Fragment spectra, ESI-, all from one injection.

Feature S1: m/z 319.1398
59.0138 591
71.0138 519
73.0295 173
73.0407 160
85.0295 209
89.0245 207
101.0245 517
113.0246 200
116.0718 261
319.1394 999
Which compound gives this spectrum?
C14H23O8-; most likely C14H24O8 as [M-H]-. No structure assigned. Energy setting: 27.5.
Assigned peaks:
- 59.0138 C2H3O2-
- 71.0138 C3H3O2-
- 73.0295 C3H5O2-
- 85.0295 C4H5O2-
- 89.0245 C3H5O3-
- 101.0245 C4H5O3-
- 113.0246 C5H5O3-
- 319.1394 C14H23O8- precursor

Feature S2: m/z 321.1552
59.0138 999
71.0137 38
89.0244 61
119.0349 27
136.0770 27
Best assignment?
C14H25O8-; most likely C14H26O8 as [M-H]-. No structure assigned. Energy setting: 27.5.
Assigned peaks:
- 59.0138 C2H3O2-
- 89.0244 C3H5O3-

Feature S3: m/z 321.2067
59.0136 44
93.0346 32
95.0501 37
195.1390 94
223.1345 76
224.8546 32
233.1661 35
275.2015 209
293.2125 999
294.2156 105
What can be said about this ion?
Ion formula C19H29O4-; adduct and structure open. Energy setting: 27.5.
Assigned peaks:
- 59.0136 C2H3O2-
- 195.1390 C12H19O2-
- 223.1345 C13H19O3-
- 275.2015 C18H27O2-
- 293.2125 C18H29O3-

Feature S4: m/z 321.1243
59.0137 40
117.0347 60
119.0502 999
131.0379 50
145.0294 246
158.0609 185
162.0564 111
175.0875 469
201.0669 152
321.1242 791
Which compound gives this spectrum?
Neutral formula C19H18N2O3 ([M-H]-); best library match N-(p-Coumaroyl) serotonin, SMILES c1c(O)ccc2[nH]cc(CCNC(=O)C=Cc3ccc(O)cc3)c12. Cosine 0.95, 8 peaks. Energy setting: 27.5.
Assigned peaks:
- 117.0347 C8H5O- (piece *C=Cc1ccc(O)cc1)
- 119.0502 C8H7O- (piece *C=Cc1ccc(O)cc1)
- 145.0294 C9H5O2- (piece *C(=O)C=Cc1ccc(O)cc1)
- 158.0609 C10H8NO- (piece *CCc1c[nH]c2ccc(O)cc12)
- 162.0564 C9H8NO2- (piece *NC(=O)C=Cc1ccc(O)cc1)
- 175.0875 C10H11N2O- (piece *NCCc1c[nH]c2ccc(O)cc12)
- 201.0669 C11H9N2O2- (piece *C(=O)NCCc1c[nH]c2ccc(O)cc12)
- 321.1242 C19H17N2O3- precursor

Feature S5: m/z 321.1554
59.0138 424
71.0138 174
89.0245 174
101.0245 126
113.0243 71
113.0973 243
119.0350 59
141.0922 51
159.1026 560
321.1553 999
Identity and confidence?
C14H25O8-; most likely C14H26O8 as [M-H]-. No structure assigned. Likely class: Fatty Acyls. Energy setting: 27.5.
Assigned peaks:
- 59.0138 C2H3O2-
- 71.0138 C3H3O2-
- 89.0245 C3H5O3-
- 101.0245 C4H5O3-
- 113.0243 C5H5O3-
- 113.0973 C7H13O-
- 119.0350 C4H7O4-
- 141.0922 C8H13O2-
- 159.1026 C8H15O3-
- 321.1553 C14H25O8- precursor
Ranked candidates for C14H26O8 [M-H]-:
- CCCCCCC(OC1OC(CO)C(O)C(O)C1O)C(=O)O (in silico) (16%)
- none of these (84%)

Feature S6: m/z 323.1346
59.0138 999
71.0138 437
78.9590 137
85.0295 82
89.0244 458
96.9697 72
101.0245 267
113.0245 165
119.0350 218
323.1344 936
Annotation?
C13H23O9-; most likely C13H24O9 as [M-H]-. No structure assigned. Energy setting: 27.5.
Assigned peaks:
- 59.0138 C2H3O2-
- 71.0138 C3H3O2-
- 85.0295 C4H5O2-
- 89.0244 C3H5O3-
- 101.0245 C4H5O3-
- 113.0245 C5H5O3-
- 119.0350 C4H7O4-
- 323.1344 C13H23O9- precursor

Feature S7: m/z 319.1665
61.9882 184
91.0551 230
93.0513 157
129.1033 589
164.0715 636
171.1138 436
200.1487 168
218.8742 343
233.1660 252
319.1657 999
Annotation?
Ion formula C17H23N2O4-; adduct and structure open. Energy setting: 27.5.
Assigned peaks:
- 91.0551 C7H7-
- 129.1033 C6H13N2O-
- 164.0715 C9H10NO2-
- 171.1138 C8H15N2O2-
- 233.1660 C14H21N2O-
- 319.1657 C17H23N2O4- precursor

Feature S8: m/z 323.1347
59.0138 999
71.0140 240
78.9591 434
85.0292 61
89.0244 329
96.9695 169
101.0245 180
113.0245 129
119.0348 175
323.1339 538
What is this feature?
C13H23O9-; most likely C13H24O9 as [M-H]-. No structure assigned. Energy setting: 27.5.
Assigned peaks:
- 59.0138 C2H3O2-
- 71.0140 C3H3O2-
- 85.0292 C4H5O2-
- 89.0244 C3H5O3-
- 101.0245 C4H5O3-
- 113.0245 C5H5O3-
- 119.0348 C4H7O4-
- 323.1339 C13H23O9- precursor

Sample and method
Study organism: Pinellia ternata
Acquired on: Q Exactive
Title: Reference metabolome of Pinellia ternata, several tissues, redundant spectra removed
